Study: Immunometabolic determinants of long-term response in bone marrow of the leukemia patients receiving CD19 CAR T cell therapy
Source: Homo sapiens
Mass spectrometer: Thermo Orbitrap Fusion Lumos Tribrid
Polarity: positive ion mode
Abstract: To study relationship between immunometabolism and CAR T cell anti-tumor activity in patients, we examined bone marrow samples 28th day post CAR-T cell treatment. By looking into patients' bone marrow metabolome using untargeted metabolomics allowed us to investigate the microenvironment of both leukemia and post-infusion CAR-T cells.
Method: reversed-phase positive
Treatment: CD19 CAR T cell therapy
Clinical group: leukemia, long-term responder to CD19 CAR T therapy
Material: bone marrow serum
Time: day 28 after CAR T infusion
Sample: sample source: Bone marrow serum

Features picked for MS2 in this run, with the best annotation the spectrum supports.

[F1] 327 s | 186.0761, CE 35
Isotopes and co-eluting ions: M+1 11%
strong (>30%): 55.0176 [C3H3O+] 58.0649 [C3H8N+] 140.0702 [C7H10NO2+]
medium (5-30%): 41.0384 [C3H5+] 43.0176 [C2H3O+] 55.9342 59.9402 69.0696 [C5H9+] 72.0441 [C3H6NO+] 84.0441 [C4H6NO+] 84.9594 100.9667 112.0753 [C6H10NO+]
weak (<5%): 42.0337 45.0334 [C2H5O+] 56.0491 56.9421 69.0332 72.9370 73.9449 84.0804 90.9474 100.0392 101.0232 [C4H5O3+] 111.0831 113.9635 114.9709 116.9616
-> Ion formula C8H12NO4+; adduct and structure open.

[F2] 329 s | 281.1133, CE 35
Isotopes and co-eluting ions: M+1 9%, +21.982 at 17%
strong (>30%): 84.0441 [C4H6NO+] 107.0488 [C7H7O+] 130.0495 [C5H8NO3+]
medium (5-30%): 83.0600 [C4H7N2+] 129.0655 [C5H9N2O2+] 147.0759 [C5H11N2O3+] 152.0702 [C8H10NO2+]
weak (<5%): 59.0644 69.9519 81.0697 84.9597 101.0706 [C4H9N2O+] 149.8153 254.8592 262.2019
-> Level 3: related to the [M+H]+ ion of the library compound, NC(=O)CCC(NC(=O)CCc1ccccc1)C(=O)O, with +O -CH2 (+1.9793 Da). (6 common, 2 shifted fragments) Formula C13H16N2O5, [M+H]+.

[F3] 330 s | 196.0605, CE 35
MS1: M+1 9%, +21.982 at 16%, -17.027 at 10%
strong (>30%): 45.0333 [C2H5O+] 46.0649 121.0281 [C7H5O2+]
medium (5-30%): 46.0367 51.9398 65.0383 [C5H5+] 67.9346 72.9369 73.0281 [C3H5O2+] 80.9448 89.0594 90.0629 113.9634 130.9814
weak (<5%): 56.9646 63.9183 85.9451 90.9474 92.9662 93.0332 110.8447 111.0438 [C6H7O2+] 112.9711 116.9658 126.9717
-> Ion formula C9H10NO4+; adduct and structure open.

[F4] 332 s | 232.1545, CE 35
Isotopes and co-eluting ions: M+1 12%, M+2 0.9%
strong (>30%): 85.0281 [C4H5O2+]
medium (5-30%): 60.0805 [C3H10N+]
weak (<5%): 43.0541 57.0333 71.0489 173.0804 232.1538 [precursor]
-> Ion formula C11H22NO4+; adduct and structure open. Class: Fatty Acyls.

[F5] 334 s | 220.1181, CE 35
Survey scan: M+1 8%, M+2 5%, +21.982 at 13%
strong (>30%): 90.0546 [C3H8NO2+]
medium (5-30%): 43.0177 [C2H3O+] 57.0697 [C4H9+] 59.0489 [C3H7O+] 67.0539 [C5H7+] 69.0697 [C5H9+] 70.0285 [C3H4NO+] 72.0441 [C3H6NO+] 85.0646 [C5H9O+] 95.0488 [C6H7O+] 98.0234 [C4H4NO2+] 116.0339 [C4H6NO3+] 124.0753 [C7H10NO+] 142.0859 [C7H12NO2+] 178.9292 196.9394
weak (<5%): 45.0334 [C2H5O+] 46.0650 55.0540 [C4H7+] 57.9221 79.9218 83.0489 [C5H7O+] 96.0805 [C6H10N+] 99.0280 103.0748 [C5H11O2+] 184.0954 [C9H14NO3+] 194.9442 202.1062 [C9H16NO4+]
-> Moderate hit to pantothenic acid, CC(C)(CO)C(O)C(=O)NCCC(=O)O; C9H17NO5 as [M+H]+. The formula is firmer than the structure. Class: Organooxygen compounds.

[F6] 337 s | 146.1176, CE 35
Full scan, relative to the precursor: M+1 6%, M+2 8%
strong (>30%): 100.1117 [C6H14N+]
medium (5-30%): 55.0540 [C4H7+] 83.0852 [C6H11+]
weak (<5%): 41.0384 44.0493 55.9342 57.0696
-> Ion formula C7H16NO2+; adduct and structure open. Class: Carboxylic acids and derivatives.

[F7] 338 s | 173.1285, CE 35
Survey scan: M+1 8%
strong (>30%): 42.0336 [C2H4N+] 86.0961 [C5H12N+] 90.9029
medium (5-30%): 41.0384 [C3H5+] 43.0177 [C2H3O+] 44.0493 [C2H6N+] 51.9398 55.0540 [C4H7+] 55.9341 60.9862 67.0539 [C5H7+] 69.0696 [C5H9+] 71.0600 [C3H7N2+] 72.9368 73.0646 [C4H9O+] 78.9967 80.9925 81.0695 [C6H9+] 90.9473 97.0073 99.0029 104.0083 122.0188 127.1226 [C7H15N2+] 131.9292 132.0031 150.0136 173.1280 [precursor]
-> C8H17N2O2+; most likely C8H16N2O2 as [M+H]+. No structure assigned. Class: Carboxylic acids and derivatives.

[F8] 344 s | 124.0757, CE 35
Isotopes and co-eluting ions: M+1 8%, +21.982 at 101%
strong (>30%): 56.0492 [C3H6N+] 68.0492 [C4H6N+] 96.0804 [C6H10N+]
medium (5-30%): 41.0384 [C3H5+] 42.0337 [C2H4N+] 55.0176 [C3H3O+] 60.9574 69.0696 [C5H9+] 80.0490 [C5H6N+] 81.0141 81.0462 96.0441 [C5H6NO+] 112.0388 124.0753 [precursor]
weak (<5%): 41.9879 43.0177 44.0493 53.0385 55.0540 56.9646 67.0415 73.9422 78.0337 79.0173 79.0539 80.0156 90.0194 95.0489
-> Ion formula C7H10NO+; adduct and structure open.
